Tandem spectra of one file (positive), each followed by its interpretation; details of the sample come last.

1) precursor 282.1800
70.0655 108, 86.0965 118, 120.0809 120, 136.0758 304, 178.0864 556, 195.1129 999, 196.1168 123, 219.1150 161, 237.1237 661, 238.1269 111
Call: Likely formula C14H20N2O3 ([M+NH4]+, ion C14H24N3O3+). RT 1.6 min.
Peak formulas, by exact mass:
70.0655 = C4H8N+
86.0965 = C5H12N+
120.0809 = C8H10N+
136.0758 = C8H10NO+
178.0864 = C10H12NO2+
195.1129 = C10H15N2O2+ loss of C4H9NO
237.1237 = C12H17N2O3+ loss of C2H7N

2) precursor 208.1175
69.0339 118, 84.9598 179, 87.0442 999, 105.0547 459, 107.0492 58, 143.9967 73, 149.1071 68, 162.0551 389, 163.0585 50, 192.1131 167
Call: Likely formula C8H14O5 ([M+NH4]+, ion C8H18NO5+). RT 1.7 min.
Chance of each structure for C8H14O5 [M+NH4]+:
CC(O)CC(=O)OC(C)CC(=O)O 0.18
4-hydroxybutanoyl 3-hydroxybutanoate, CC(O)CC(=O)OC(=O)CCCO 0.03
other 0.79
Peak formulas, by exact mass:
69.0339 = C4H5O+
87.0442 = C4H7O2+
105.0547 = C4H9O3+
107.0492 = C7H7O+

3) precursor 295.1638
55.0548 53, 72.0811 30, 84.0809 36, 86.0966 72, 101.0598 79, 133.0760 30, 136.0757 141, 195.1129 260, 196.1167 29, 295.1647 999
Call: Composition C15H23N2O4+; not identified further. RT 1.6 min.
Peak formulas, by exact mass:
55.0548 = C4H7+
72.0811 = C4H10N+
84.0809 = C5H10N+
86.0966 = C5H12N+
101.0598 = C5H9O2+
133.0760 = C8H9N2+
136.0757 = C8H10NO+
195.1129 = C10H15N2O2+
295.1647 = C15H23N2O4+ (precursor)

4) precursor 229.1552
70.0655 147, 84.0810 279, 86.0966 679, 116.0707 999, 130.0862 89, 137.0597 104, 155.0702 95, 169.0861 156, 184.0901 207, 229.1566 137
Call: Likely formula C11H20N2O3 ([M+H]+, ion C11H21N2O3+). RT 1.0 min.
Chance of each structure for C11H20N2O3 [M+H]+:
H-Ile-Pro-OH, CCC(C)C(N)C(=O)N1CCCC1C(=O)O 0.17
Leucylproline, CC(C)CC(N)C(=O)N1CCCC1C(=O)O 0.14
other 0.69
Peak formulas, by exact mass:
70.0655 = C4H8N+
84.0810 = C5H10N+
86.0966 = C5H12N+
116.0707 = C5H10NO2+
130.0862 = C6H12NO2+ loss of C5H9NO
137.0597 = C8H9O2+ loss of C3H12N2O
155.0702 = C8H11O3+ loss of C3H10N2
169.0861 = C9H13O3+ loss of C2H8N2
229.1566 = C11H21N2O3+ (precursor)

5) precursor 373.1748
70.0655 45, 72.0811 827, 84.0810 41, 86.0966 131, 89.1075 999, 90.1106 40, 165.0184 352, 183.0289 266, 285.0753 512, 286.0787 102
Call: Likely formula C20H24N2O5 ([M+H]+, ion C20H25N2O5+). RT 2.0 min.
Chance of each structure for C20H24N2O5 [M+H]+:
NCCCCNCc1c(O)cc2c(c1O)C(=O)CC(c1ccc(O)cc1)O2 (in silico) 0.12
other 0.88
Peak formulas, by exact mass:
70.0655 = C4H8N+
72.0811 = C4H10N+
84.0810 = C5H10N+
86.0966 = C5H12N+
89.1075 = C4H13N2+
165.0184 = C8H5O4+
183.0289 = C8H7O5+
285.0753 = C16H13O5+ loss of C4H12N2

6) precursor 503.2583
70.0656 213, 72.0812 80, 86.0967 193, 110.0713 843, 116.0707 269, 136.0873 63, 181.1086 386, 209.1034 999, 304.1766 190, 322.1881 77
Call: Likely formula C24H34N6O6 ([M+H]+, ion C24H35N6O6+). Likely class: Polypeptides. RT 1.6 min.
Peak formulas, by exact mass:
70.0656 = C4H8N+
72.0812 = C4H10N+
86.0967 = C5H12N+
110.0713 = C5H8N3+
116.0707 = C5H10NO2+
136.0873 = C7H10N3+
181.1086 = C8H13N4O+
322.1881 = C15H24N5O3+

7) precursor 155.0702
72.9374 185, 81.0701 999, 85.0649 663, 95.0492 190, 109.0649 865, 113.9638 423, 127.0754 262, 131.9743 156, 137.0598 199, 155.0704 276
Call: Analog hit: 2-(hydroxymethyl)benzoic acid | O=C(O)c1ccccc1CO | [M+H]+ | delta +2.0157 | +H2. So [M+H]+ of C8H10O3. The formula is firmer than the structure. RT 1.8 min.
Peak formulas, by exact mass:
81.0701 = C6H9+ loss of C2H2O3
85.0649 = C5H9O+ loss of C3H2O2
95.0492 = C6H7O+ loss of C2H4O2
109.0649 = C7H9O+ loss of CH2O2
127.0754 = C7H11O2+ loss of CO
137.0598 = C8H9O2+ loss of H2O
155.0704 = C8H11O3+ (precursor)

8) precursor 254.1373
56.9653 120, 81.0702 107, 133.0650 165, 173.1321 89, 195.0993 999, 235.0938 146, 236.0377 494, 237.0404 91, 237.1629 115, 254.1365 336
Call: Composition C11H21NNaO4+; not identified further. Another ion of the same compound would help confirm this. RT 2.2 min.
Peak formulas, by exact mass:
81.0702 = C6H9+
133.0650 = C9H9O+
195.0993 = C9H16NaO3+ loss of C2H5NO
254.1365 = C11H21NNaO4+ (precursor)

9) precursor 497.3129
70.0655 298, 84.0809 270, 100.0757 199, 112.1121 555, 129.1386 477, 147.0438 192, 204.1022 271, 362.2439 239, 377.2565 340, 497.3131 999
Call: Likely formula C28H40N4O4 ([M+H]+, ion C28H41N4O4+). RT 1.8 min.
Chance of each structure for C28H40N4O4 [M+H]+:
O=C1CC(c2ccc(O)cc2)NCCCNCCCCN(C(=O)CCc2ccc(O)cc2)CCCN1 (in silico) 0.20
other 0.80
Peak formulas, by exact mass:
70.0655 = C4H8N+
84.0809 = C5H10N+
100.0757 = C5H10NO+
112.1121 = C7H14N+
129.1386 = C7H17N2+
147.0438 = C9H7O2+
204.1022 = C12H14NO2+
362.2439 = C20H32N3O3+
497.3131 = C28H41N4O4+ (precursor)

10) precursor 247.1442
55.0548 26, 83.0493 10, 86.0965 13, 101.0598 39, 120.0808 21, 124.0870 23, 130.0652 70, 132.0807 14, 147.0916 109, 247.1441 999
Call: Composition C14H19N2O2+; not identified further. RT 2.0 min.
Peak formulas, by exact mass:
55.0548 = C4H7+
83.0493 = C5H7O+
86.0965 = C5H12N+
101.0598 = C5H9O2+
120.0808 = C8H10N+
130.0652 = C9H8N+
132.0807 = C9H10N+
147.0916 = C9H11N2+
247.1441 = C14H19N2O2+ (precursor)

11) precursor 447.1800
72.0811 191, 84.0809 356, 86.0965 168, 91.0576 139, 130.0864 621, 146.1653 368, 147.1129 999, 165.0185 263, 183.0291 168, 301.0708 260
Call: Likely formula C22H26N2O8 ([M+H]+, ion C22H27N2O8+). RT 1.6 min.
Peak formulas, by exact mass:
72.0811 = C4H10N+
84.0809 = C5H10N+
86.0965 = C5H12N+
130.0864 = C6H12NO2+
147.1129 = C6H15N2O2+
165.0185 = C8H5O4+
183.0291 = C8H7O5+
301.0708 = C16H13O6+

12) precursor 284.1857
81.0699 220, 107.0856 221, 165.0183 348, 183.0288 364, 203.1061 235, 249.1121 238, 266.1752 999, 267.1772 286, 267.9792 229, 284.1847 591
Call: Composition C15H26NO4+; not identified further. RT 2.3 min.
Peak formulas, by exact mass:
81.0699 = C6H9+
107.0856 = C8H11+
203.1061 = C13H15O2+ loss of C2H11NO2
266.1752 = C15H24NO3+ loss of H2O
284.1847 = C15H26NO4+ (precursor)

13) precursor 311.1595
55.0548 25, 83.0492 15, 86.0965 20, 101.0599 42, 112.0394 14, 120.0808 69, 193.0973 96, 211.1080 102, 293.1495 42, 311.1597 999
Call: Tentative composition C15H23N2O5+. RT 1.9 min.
Chance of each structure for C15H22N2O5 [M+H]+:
5-[[3-(4-carboxybutoxy)-2-pyridinyl]amino]pentanoic acid, O=C(O)CCCCNc1ncccc1OCCCCC(=O)O 0.31
O=C(O)CCCCN(CCCCC(=O)O)c1ncccc1O (in silico) 0.03
other 0.66
Peak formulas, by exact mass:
55.0548 = C4H7+
83.0492 = C5H7O+
86.0965 = C5H12N+
101.0599 = C5H9O2+
112.0394 = C5H6NO2+
120.0808 = C8H10N+
193.0973 = C10H13N2O2+
211.1080 = C10H15N2O3+
293.1495 = C15H21N2O4+ loss of H2O
311.1597 = C15H23N2O5+ (precursor)

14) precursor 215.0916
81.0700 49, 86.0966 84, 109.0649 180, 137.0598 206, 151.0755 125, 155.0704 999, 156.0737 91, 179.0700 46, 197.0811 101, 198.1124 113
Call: Likely formula C10H14O5 ([M+H]+, ion C10H15O5+). RT 1.3 min.
Peak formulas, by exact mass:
81.0700 = C6H9+
109.0649 = C7H9O+
137.0598 = C8H9O2+ loss of C2H6O3
151.0755 = C9H11O2+ loss of CH2O2 + H2O
155.0704 = C8H11O3+ loss of C2H4O2
179.0700 = C10H11O3+ loss of 2 H2O
197.0811 = C10H13O4+ loss of H2O

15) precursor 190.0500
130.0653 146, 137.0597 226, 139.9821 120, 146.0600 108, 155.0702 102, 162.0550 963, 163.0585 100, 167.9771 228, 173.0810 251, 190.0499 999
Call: Likely formula C10H7NO3 ([M+H]+, ion C10H8NO3+). RT 1.3 min.
Chance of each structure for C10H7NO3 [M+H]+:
Kynurenic acid, O=C(O)c1cc(=O)c2ccccc2[nH]1 0.40
8-hydroxy-2-quinolinecarboxylic acid, O=C(O)c1ccc2cccc(O)c2n1 0.06
other 0.54
Peak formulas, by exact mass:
146.0600 = C9H8NO+ loss of CO2
162.0550 = C9H8NO2+ loss of CO
190.0499 = C10H8NO3+ (precursor)

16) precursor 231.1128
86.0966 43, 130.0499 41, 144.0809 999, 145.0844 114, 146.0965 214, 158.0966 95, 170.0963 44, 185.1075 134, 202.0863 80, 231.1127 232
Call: Likely formula C13H14N2O2 ([M+H]+, ion C13H15N2O2+). RT 1.6 min.
Peak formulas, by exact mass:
144.0809 = C10H10N+ loss of C3H5NO2
146.0965 = C10H12N+ loss of C3H3NO2
158.0966 = C11H12N+ loss of C2H3NO2
170.0963 = C12H12N+ loss of CH3NO2
185.1075 = C12H13N2+ loss of CH2O2
202.0863 = C12H12NO2+ loss of CH3N
231.1127 = C13H15N2O2+ (precursor)

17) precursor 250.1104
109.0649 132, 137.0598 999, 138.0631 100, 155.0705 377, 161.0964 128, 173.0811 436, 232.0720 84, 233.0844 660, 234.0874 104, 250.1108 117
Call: Likely formula C10H16O4S ([M+NH4]+, ion C10H20NO4S+). RT 1.1 min.
Peak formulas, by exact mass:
109.0649 = C7H9O+
137.0598 = C8H9O2+
155.0705 = C8H11O3+ loss of C2H9NOS
173.0811 = C8H13O4+ loss of C2H7NS
233.0844 = C10H17O4S+ loss of NH3
250.1108 = C10H20NO4S+ (precursor)

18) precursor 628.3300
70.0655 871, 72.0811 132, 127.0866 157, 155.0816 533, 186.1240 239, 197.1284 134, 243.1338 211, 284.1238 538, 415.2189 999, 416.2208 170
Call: Likely formula C27H45N7O10 ([M+H]+, ion C27H46N7O10+). RT 2.1 min.
Peak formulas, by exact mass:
70.0655 = C4H8N+
72.0811 = C4H10N+
127.0866 = C6H11N2O+
155.0816 = C7H11N2O2+
186.1240 = C8H16N3O2+
197.1284 = C10H17N2O2+
415.2189 = C18H31N4O7+

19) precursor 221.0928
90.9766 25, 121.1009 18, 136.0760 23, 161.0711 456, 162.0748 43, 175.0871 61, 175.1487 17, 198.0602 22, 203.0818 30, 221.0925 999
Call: Likely formula C11H12N2O3 ([M+H]+, ion C11H13N2O3+). RT 2.2 min.
Peak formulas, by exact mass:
136.0760 = C8H10NO+ loss of C3H3NO2
161.0711 = C9H9N2O+ loss of C2H4O2
175.0871 = C10H11N2O+ loss of CH2O2
203.0818 = C11H11N2O2+ loss of H2O
221.0925 = C11H13N2O3+ (precursor)

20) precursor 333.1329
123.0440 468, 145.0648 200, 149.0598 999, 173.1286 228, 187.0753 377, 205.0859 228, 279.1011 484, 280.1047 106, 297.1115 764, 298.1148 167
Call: Composition C18H21O6+; not identified further. RT 2.2 min.
Peak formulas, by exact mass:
123.0440 = C7H7O2+
145.0648 = C10H9O+
149.0598 = C9H9O2+
187.0753 = C12H11O2+
205.0859 = C12H13O3+
279.1011 = C18H15O3+ loss of 3 H2O
297.1115 = C18H17O4+ loss of 2 H2O

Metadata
Organism: Rattus norvegicus
Instrument: Q Exactive
Material: feces
Data set: ONR RatStudy
